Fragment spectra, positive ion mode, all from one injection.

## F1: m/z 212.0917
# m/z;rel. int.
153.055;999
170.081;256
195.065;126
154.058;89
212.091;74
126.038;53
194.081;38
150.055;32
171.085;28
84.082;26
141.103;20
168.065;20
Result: The ion is C10H14NO4+. Estimated probability 1.00. tR 116 s.
Assigned peaks: 212.091 = C10H14NO4+ (precursor) | 195.065 = C10H11O4+ (loss of NH3) | 170.081 = C8H12NO3+ (loss of C2H2O) | 153.055 = C8H9O3+ (loss of C2H5NO)

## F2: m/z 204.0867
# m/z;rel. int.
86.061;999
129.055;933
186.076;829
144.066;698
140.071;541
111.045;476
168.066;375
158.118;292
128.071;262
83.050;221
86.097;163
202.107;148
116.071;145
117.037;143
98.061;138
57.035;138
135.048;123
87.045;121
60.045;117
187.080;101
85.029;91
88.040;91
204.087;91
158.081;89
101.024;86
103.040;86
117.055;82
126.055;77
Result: The ion is C8H14NO5+. Estimated probability 1.00. tR 106 s.
Assigned peaks: 204.087 = C8H14NO5+ (precursor) | 186.076 = C8H12NO4+ (loss of H2O) | 168.066 = C8H10NO3+ (loss of 2 H2O) | 158.081 = C7H12NO3+ (loss of CH2O2) | 144.066 = C6H10NO3+ (loss of C2H4O2) | 140.071 = C7H10NO2+ (loss of CH2O2 + H2O) | 129.055 = C6H9O3+ (loss of C2H5NO2) | 128.071 = C6H10NO2+ (loss of C2H4O3) | 126.055 = C6H8NO2+ (loss of C2H6O3) | 117.055 = C5H9O3+ (loss of C3H5NO2) | 116.071 = C5H10NO2+ (loss of C3H4O3) | 111.045 = C6H7O2+ (loss of C2H7NO3) | 103.040 = C4H7O3+ | 101.024 = C4H5O3+ | 98.061 = C5H8NO+ | 88.040 = C3H6NO2+ | 87.045 = C4H7O2+ | 86.097 = C5H12N+ | 86.061 = C4H8NO+ | 85.029 = C4H5O2+ | 83.050 = C5H7O+ | 60.045 = C2H6NO+ | 57.035 = C3H5O+

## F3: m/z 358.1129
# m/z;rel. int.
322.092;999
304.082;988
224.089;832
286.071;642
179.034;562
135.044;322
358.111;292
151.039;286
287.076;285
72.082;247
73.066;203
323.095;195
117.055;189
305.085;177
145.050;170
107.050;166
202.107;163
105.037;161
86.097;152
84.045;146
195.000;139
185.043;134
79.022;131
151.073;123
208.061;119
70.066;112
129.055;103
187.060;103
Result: Ion C15H20NO9+, likely [M+H]+ of C15H19NO9; structure open. Estimated probability 0.77. tR 117 s.
Assigned peaks: 358.111 = C15H20NO9+ (precursor) | 322.092 = C15H16NO7+ (loss of 2 H2O) | 304.082 = C15H14NO6+ (loss of 3 H2O) | 286.071 = C15H12NO5+ (loss of H8O4) | 208.061 = C10H10NO4+ | 202.107 = C9H16NO4+ | 187.060 = C8H11O5+ | 179.034 = C9H7O4+ | 151.039 = C8H7O3+ | 145.050 = C6H9O4+ | 135.044 = C8H7O2+ | 129.055 = C6H9O3+ | 117.055 = C5H9O3+ | 107.050 = C7H7O+ | 86.097 = C5H12N+ | 84.045 = C4H6NO+ | 73.066 = C4H9O+ | 72.082 = C4H10N+ | 70.066 = C4H8N+

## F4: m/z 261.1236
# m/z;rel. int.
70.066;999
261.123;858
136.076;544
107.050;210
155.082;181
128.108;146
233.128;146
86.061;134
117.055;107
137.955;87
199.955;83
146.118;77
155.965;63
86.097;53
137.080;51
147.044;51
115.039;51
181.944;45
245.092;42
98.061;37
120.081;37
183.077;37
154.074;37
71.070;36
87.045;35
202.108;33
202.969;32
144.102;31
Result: cyclo(tyrosyl-prolyl), O=C1NC(Cc2ccc(O)cc2)C(=O)N2CCCC12 or a close isomer (C14H16N2O3, [M+H]+). Class: Carboxylic acids and derivatives. Estimated probability 0.94. tR 128 s.
Possible structures for C14H16N2O3 [M+H]+ (probability): 0.94 cyclo(tyrosyl-prolyl), O=C1NC(Cc2ccc(O)cc2)C(=O)N2CCCC12 | 0.06 other
Assigned peaks: 261.123 = C14H17N2O3+ (precursor) | 233.128 = C13H17N2O2+ (loss of CO) | 155.082 = C7H11N2O2+ | 147.044 = C9H7O2+ | 136.076 = C8H10NO+ | 117.055 = C5H9O3+ | 115.039 = C5H7O3+ | 107.050 = C7H7O+ | 86.097 = C5H12N+ | 86.061 = C4H8NO+ | 70.066 = C4H8N+

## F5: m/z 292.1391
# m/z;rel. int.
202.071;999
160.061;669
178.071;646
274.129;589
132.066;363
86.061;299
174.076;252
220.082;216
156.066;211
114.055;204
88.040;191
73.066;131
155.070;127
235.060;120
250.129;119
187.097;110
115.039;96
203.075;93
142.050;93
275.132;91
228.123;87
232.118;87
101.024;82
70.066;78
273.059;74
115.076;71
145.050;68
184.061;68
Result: Ion C12H22NO7+, likely [M+H]+ of C12H21NO7; structure open. Class: Carboxylic acids and derivatives. Estimated probability 0.99. tR 115 s.
Assigned peaks: 274.129 = C12H20NO6+ (loss of H2O) | 250.129 = C10H20NO6+ (loss of C2H2O) | 232.118 = C10H18NO5+ (loss of C2H4O2) | 228.123 = C11H18NO4+ (loss of CH2O2 + H2O) | 220.082 = C8H14NO6+ (loss of C4H8O) | 202.071 = C8H12NO5+ (loss of C4H10O2) | 187.097 = C9H15O4+ | 178.071 = C6H12NO5+ | 174.076 = C7H12NO4+ | 160.061 = C6H10NO4+ | 156.066 = C7H10NO3+ | 155.070 = C8H11O3+ | 145.050 = C6H9O4+ | 142.050 = C6H8NO3+ | 132.066 = C5H10NO3+ | 115.076 = C6H11O2+ | 115.039 = C5H7O3+ | 114.055 = C5H8NO2+ | 101.024 = C4H5O3+ | 88.040 = C3H6NO2+ | 86.061 = C4H8NO+ | 73.066 = C4H9O+ | 70.066 = C4H8N+

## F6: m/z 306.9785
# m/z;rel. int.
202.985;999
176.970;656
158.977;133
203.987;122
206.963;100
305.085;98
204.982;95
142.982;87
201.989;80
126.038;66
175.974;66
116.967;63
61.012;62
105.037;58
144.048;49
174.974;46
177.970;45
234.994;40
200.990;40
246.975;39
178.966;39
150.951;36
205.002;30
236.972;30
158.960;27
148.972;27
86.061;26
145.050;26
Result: Unknown. tR 97 s.

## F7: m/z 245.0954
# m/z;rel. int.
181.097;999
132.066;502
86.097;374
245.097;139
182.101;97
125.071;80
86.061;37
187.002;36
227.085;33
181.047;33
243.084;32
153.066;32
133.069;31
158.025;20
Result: Ion C10H17N2O3S+, likely [M+H]+ of C10H16N2O3S; structure open. Class: Carboxylic acids and derivatives. Estimated probability 0.97. tR 98 s.
Possible structures for C10H16N2O3S [M+H]+ (probability): 0.50 Cyclo(L-Pro-OMet), C[S+]([O-])CCC1NC(=O)C2CCCN2C1=O | 0.50 other
Assigned peaks: 245.097 = C10H17N2O3S+ (precursor) | 181.097 = C9H13N2O2+ (loss of CH4OS) | 132.066 = C5H10NO3+ | 125.071 = C6H9N2O+ | 86.097 = C5H12N+

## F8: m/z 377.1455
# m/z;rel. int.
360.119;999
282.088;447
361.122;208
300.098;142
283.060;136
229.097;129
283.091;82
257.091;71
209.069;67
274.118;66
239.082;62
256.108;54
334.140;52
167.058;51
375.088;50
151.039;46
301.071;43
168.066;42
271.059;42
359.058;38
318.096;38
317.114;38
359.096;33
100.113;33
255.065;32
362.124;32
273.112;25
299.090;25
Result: The ion is C17H21N4O6+. Estimated probability 1.00. tR 103 s.
Assigned peaks: 360.119 = C17H18N3O6+ (loss of NH3) | 334.140 = C16H20N3O5+ (loss of HNCO) | 300.098 = C15H14N3O4+ (loss of C2H7NO2) | 282.088 = C15H12N3O3+ (loss of C2H9NO3) | 274.118 = C14H16N3O3+ | 256.108 = C14H14N3O2+ | 239.082 = C14H11N2O2+ | 229.097 = C13H13N2O2+ | 168.066 = C8H10NO3+ | 151.039 = C8H7O3+

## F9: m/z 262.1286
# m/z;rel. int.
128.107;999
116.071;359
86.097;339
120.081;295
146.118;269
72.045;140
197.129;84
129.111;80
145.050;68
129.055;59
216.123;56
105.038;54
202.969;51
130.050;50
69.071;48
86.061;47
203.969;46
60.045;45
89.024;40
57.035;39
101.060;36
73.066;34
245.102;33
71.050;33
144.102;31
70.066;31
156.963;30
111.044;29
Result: Ion C11H20NO6+, likely [M+H]+ of C11H19NO6; structure open. Estimated probability 0.82. tR 122 s.
Assigned peaks: 216.123 = C10H18NO4+ (loss of CH2O2) | 146.118 = C7H16NO2+ | 145.050 = C6H9O4+ | 130.050 = C5H8NO3+ | 129.055 = C6H9O3+ | 128.107 = C7H14NO+ | 120.081 = C8H10N+ | 116.071 = C5H10NO2+ | 89.024 = C3H5O3+ | 86.097 = C5H12N+ | 86.061 = C4H8NO+ | 72.045 = C3H6NO+ | 69.071 = C5H9+ | 60.045 = C2H6NO+

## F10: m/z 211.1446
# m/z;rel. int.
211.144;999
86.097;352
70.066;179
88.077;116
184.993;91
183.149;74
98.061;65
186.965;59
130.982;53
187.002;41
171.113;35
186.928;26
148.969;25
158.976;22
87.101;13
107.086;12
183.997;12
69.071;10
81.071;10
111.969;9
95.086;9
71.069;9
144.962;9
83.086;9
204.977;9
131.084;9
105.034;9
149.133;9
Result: Ion C11H19N2O2+, likely [M+H]+ of C11H18N2O2; structure open. Class: Carboxylic acids and derivatives. Estimated probability 0.97. tR 71 s.
Possible structures for C11H18N2O2 [M+H]+ (probability): 0.15 Cyclo(proline-leucine), CC(C)CC1NC(=O)C2CCCN2C1=O | 0.85 other
Assigned peaks: 211.144 = C11H19N2O2+ (precursor) | 183.149 = C10H19N2O+ (loss of CO) | 171.113 = C8H15N2O2+ (loss of C3H4) | 98.061 = C5H8NO+ | 88.077 = C4H10NO+ | 86.097 = C5H12N+ | 70.066 = C4H8N+

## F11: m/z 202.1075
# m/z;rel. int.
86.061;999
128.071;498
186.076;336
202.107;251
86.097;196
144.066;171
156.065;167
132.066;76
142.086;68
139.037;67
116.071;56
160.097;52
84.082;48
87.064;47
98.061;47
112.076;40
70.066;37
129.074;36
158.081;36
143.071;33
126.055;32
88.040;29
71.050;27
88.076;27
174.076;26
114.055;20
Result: The ion is C9H16NO4+. Estimated probability 0.99. tR 95 s.
Assigned peaks: 202.107 = C9H16NO4+ (precursor) | 186.076 = C8H12NO4+ (loss of CH4) | 160.097 = C7H14NO3+ (loss of C2H2O) | 156.065 = C7H10NO3+ (loss of C2H6O) | 144.066 = C6H10NO3+ (loss of C3H6O) | 142.086 = C7H12NO2+ (loss of C2H4O2) | 132.066 = C5H10NO3+ (loss of C4H6O) | 128.071 = C6H10NO2+ (loss of C3H6O2) | 116.071 = C5H10NO2+ (loss of C4H6O2) | 98.061 = C5H8NO+ | 86.097 = C5H12N+ | 86.061 = C4H8NO+ | 84.082 = C5H10N+

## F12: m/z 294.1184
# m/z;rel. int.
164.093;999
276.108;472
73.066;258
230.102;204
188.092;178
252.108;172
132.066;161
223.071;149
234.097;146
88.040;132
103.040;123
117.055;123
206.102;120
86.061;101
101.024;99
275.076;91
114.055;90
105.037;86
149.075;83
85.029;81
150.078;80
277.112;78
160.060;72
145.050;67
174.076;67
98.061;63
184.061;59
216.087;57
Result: Ion C11H20NO8+, likely [M+H]+ of C11H19NO8; structure open. Estimated probability 0.96. tR 93 s.
Assigned peaks: 276.108 = C11H18NO7+ (loss of H2O) | 252.108 = C9H18NO7+ (loss of C2H2O) | 234.097 = C9H16NO6+ (loss of C2H4O2) | 230.102 = C10H16NO5+ (loss of CH2O2 + H2O) | 216.087 = C9H14NO5+ (loss of C2H6O3) | 206.102 = C8H16NO5+ (loss of C3H4O3) | 188.092 = C8H14NO4+ | 184.061 = C8H10NO4+ | 174.076 = C7H12NO4+ | 164.093 = C6H14NO4+ | 160.060 = C6H10NO4+ | 145.050 = C6H9O4+ | 132.066 = C5H10NO3+ | 117.055 = C5H9O3+ | 114.055 = C5H8NO2+ | 103.040 = C4H7O3+ | 101.024 = C4H5O3+ | 98.061 = C5H8NO+ | 88.040 = C3H6NO2+ | 86.061 = C4H8NO+ | 85.029 = C4H5O2+ | 73.066 = C4H9O+

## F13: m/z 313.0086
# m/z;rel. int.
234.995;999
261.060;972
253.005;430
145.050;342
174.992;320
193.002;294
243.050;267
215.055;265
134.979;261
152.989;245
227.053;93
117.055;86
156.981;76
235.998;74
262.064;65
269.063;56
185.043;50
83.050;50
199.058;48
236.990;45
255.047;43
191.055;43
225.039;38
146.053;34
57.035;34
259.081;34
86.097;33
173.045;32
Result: No annotation. tR 108 s.

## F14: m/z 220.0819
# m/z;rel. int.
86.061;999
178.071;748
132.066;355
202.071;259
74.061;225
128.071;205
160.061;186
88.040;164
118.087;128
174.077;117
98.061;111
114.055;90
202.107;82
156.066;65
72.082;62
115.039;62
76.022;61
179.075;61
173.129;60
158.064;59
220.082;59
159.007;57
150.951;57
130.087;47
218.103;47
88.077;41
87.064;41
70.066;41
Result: Ion C8H14NO6+, likely [M+H]+ of C8H13NO6; structure open. Estimated probability 0.96. tR 99 s.
Assigned peaks: 220.082 = C8H14NO6+ (precursor) | 202.071 = C8H12NO5+ (loss of H2O) | 178.071 = C6H12NO5+ (loss of C2H2O) | 174.077 = C7H12NO4+ (loss of CH2O2) | 160.061 = C6H10NO4+ (loss of C2H4O2) | 156.066 = C7H10NO3+ (loss of CH2O2 + H2O) | 132.066 = C5H10NO3+ (loss of C3H4O3) | 130.087 = C6H12NO2+ (loss of C2H2O4) | 128.071 = C6H10NO2+ (loss of C2H4O4) | 118.087 = C5H12NO2+ | 115.039 = C5H7O3+ | 114.055 = C5H8NO2+ | 98.061 = C5H8NO+ | 88.077 = C4H10NO+ | 88.040 = C3H6NO2+ | 86.061 = C4H8NO+ | 74.061 = C3H8NO+ | 72.082 = C4H10N+ | 70.066 = C4H8N+

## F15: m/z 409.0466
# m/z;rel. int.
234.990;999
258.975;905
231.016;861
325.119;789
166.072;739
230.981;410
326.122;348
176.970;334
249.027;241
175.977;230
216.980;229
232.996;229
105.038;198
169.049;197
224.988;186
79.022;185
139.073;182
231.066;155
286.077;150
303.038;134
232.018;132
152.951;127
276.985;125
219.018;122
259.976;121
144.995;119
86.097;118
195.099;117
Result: Best formula C18H11F3N2O4S as [M+H]+; not identified further. tR 109 s.
Assigned peaks: 231.066 = C13H11O4+ | 176.970 = C5HF2NO2S+• | 79.022 = C2H7OS+

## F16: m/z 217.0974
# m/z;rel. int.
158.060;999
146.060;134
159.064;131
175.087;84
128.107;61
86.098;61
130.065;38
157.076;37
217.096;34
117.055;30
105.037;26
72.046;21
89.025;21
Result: The ion is C12H13N2O2+. Estimated probability 1.00. tR 119 s.
Possible structures (probability): 0.17 Bacilsubteramide A, CC(=O)NCCC1(O)C(=O)Nc2ccccc21 as [M+H-H2O]+ | 0.03 CC(=O)NCC=C1C(=O)Nc2ccccc21 as [M+H]+ (in silico) | 0.80 other
Assigned peaks: 175.087 = C10H11N2O+ (loss of C2H2O) | 158.060 = C10H8NO+ (loss of C2H5NO) | 146.060 = C9H8NO+ (loss of C3H5NO)

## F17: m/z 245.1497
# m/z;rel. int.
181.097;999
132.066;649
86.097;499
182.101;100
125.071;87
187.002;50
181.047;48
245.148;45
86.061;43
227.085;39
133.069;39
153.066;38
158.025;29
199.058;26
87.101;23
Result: Ion C11H21N2O4+, likely [M+H]+ of C11H20N2O4; structure open. Class: Carboxylic acids and derivatives. Estimated probability 0.98. tR 97 s.
Possible structures for C11H20N2O4 [M+H]+ (probability): 0.10 CC(C)CC(N)C(=O)N1CC(O)CC1C(=O)O | 0.07 isoleucyl-hydroxyproline, CCC(C)C(N)C(=O)N1CC(O)CC1C(=O)O | 0.83 other
Assigned peaks: 245.148 = C11H21N2O4+ (precursor) | 181.097 = C9H13N2O2+ (loss of C2H8O2) | 132.066 = C5H10NO3+ | 125.071 = C6H9N2O+ | 86.097 = C5H12N+ | 86.061 = C4H8NO+

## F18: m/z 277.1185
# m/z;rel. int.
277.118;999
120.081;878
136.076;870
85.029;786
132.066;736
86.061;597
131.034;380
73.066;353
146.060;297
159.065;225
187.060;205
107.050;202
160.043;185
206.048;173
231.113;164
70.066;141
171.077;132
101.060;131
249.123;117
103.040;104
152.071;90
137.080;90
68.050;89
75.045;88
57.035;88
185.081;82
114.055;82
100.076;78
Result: The ion is C14H17N2O4+. Estimated probability 0.96. tR 117 s.
Assigned peaks: 277.118 = C14H17N2O4+ (precursor) | 249.123 = C13H17N2O3+ (loss of CO) | 231.113 = C13H15N2O2+ (loss of CH2O2) | 185.081 = C9H13O4+ (loss of C5H4N2) | 171.077 = C7H11N2O3+ | 159.065 = C7H11O4+ | 152.071 = C8H10NO2+ | 146.060 = C9H8NO+ | 136.076 = C8H10NO+ | 132.066 = C5H10NO3+ | 131.034 = C5H7O4+ | 120.081 = C8H10N+ | 114.055 = C5H8NO2+ | 107.050 = C7H7O+ | 103.040 = C4H7O3+ | 101.060 = C5H9O2+ | 100.076 = C5H10NO+ | 86.061 = C4H8NO+ | 85.029 = C4H5O2+ | 75.045 = C3H7O2+ | 73.066 = C4H9O+ | 70.066 = C4H8N+ | 68.050 = C4H6N+ | 57.035 = C3H5O+

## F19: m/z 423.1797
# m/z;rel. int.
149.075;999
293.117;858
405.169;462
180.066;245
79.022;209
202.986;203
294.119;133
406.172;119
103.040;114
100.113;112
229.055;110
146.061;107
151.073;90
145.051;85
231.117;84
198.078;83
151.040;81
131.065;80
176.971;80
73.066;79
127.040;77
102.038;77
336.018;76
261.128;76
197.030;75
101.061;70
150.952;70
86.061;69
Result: Ion C17H31N2O8S+, likely [M+H]+ of C17H30N2O8S; structure open. Estimated probability 0.93. tR 129 s.
Possible structures for C17H30N2O8S [M+H]+ (probability): 0.11 CC(C)(CO)C(O)C(=O)NCCC(=O)NCCSC(=O)CC(O)CCC(=O)O | 0.05 CC(O)(CC(=O)O)CC(=O)SCCNC(=O)CCNC(=O)C(O)C(C)(C)CO (in silico) | 0.84 other
Assigned peaks: 405.169 = C17H29N2O7S+ (loss of H2O) | 293.117 = C11H21N2O5S+ | 261.128 = C11H21N2O3S+ | 231.117 = C10H19N2O2S+ | 202.986 = C3H7O8S+ | 198.078 = C9H12NO4+ | 197.030 = C5H9O8+ | 180.066 = C9H10NO3+ | 176.971 = CH5O8S+ | 151.040 = C8H7O3+ | 149.075 = C5H13N2OS+ | 146.061 = C9H8NO+ | 145.051 = C6H9O4+ | 131.065 = C5H11N2S+ | 127.040 = C6H7O3+ | 103.040 = C4H7O3+ | 102.038 = C4H8NS+ | 101.061 = C5H9O2+ | 100.113 = C6H14N+ | 86.061 = C4H8NO+ | 79.022 = C2H7OS+ | 73.066 = C4H9O+

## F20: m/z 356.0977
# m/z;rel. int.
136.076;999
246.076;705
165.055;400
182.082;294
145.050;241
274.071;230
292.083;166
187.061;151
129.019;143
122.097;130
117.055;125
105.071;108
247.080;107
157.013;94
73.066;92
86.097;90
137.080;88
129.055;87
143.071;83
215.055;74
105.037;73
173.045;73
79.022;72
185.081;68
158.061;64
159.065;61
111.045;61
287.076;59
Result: The ion is C15H18NO9+. Estimated probability 1.00. tR 123 s.
Assigned peaks: 292.083 = C14H14NO6+ (loss of CH2O2 + H2O) | 287.076 = C12H15O8+ (loss of C3H3NO) | 274.071 = C14H12NO5+ (loss of CH6O4) | 246.076 = C13H12NO4+ | 215.055 = C9H11O6+ | 187.061 = C8H11O5+ | 185.081 = C9H13O4+ | 182.082 = C9H12NO3+ | 173.045 = C7H9O5+ | 165.055 = C9H9O3+ | 159.065 = C7H11O4+ | 158.061 = C10H8NO+ | 157.013 = C6H5O5+ | 145.050 = C6H9O4+ | 136.076 = C8H10NO+ | 129.055 = C6H9O3+ | 129.019 = C5H5O4+ | 122.097 = C8H12N+ | 117.055 = C5H9O3+ | 111.045 = C6H7O2+ | 105.071 = C8H9+ | 86.097 = C5H12N+ | 73.066 = C4H9O+

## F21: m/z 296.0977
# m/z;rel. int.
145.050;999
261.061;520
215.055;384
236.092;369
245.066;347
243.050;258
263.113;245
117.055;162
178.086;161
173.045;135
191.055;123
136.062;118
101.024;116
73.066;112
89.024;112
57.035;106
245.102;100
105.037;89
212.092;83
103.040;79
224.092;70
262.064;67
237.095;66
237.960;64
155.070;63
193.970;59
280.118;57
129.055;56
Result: Ion C10H18NO9+, likely [M+NH4]+ of C10H14O9; structure open. Estimated probability 0.93. tR 114 s.
Assigned peaks: 261.061 = C10H13O8+ (loss of H2O + NH3) | 243.050 = C10H11O7+ (loss of 2 H2O + NH3) | 215.055 = C9H11O6+ (loss of CH7NO3) | 191.055 = C7H11O6+ | 173.045 = C7H9O5+ | 155.070 = C8H11O3+ | 145.050 = C6H9O4+ | 129.055 = C6H9O3+ | 117.055 = C5H9O3+ | 103.040 = C4H7O3+ | 101.024 = C4H5O3+ | 89.024 = C3H5O3+ | 73.066 = C4H9O+ | 57.035 = C3H5O+

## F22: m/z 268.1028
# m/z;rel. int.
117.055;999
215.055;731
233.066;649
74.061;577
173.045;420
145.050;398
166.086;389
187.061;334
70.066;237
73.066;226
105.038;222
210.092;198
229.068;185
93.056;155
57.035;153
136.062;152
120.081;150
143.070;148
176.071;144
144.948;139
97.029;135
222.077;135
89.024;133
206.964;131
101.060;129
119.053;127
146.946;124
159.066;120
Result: The ion is C9H18NO8+. This ion alone may not settle the call. Estimated probability 0.90. tR 118 s.
Assigned peaks: 233.066 = C9H13O7+ (loss of H2O + NH3) | 215.055 = C9H11O6+ (loss of 2 H2O + NH3) | 187.061 = C8H11O5+ (loss of CH7NO3) | 173.045 = C7H9O5+ (loss of C2H9NO3) | 159.066 = C7H11O4+ | 145.050 = C6H9O4+ | 117.055 = C5H9O3+ | 101.060 = C5H9O2+ | 97.029 = C5H5O2+ | 93.056 = C3H9O3+ | 89.024 = C3H5O3+ | 73.066 = C4H9O+ | 57.035 = C3H5O+

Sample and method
Organism: Fusarium fujikuroi
Instrument: Q Exactive
Sample metadata: material: culture extract; treatment: conditioned medium of R. solanacearum GMI1000 (ralsolamycin producer); medium: high-nitrogen ICI medium (60 mM NH4NO3)
Data set: Fusarium
MassIVE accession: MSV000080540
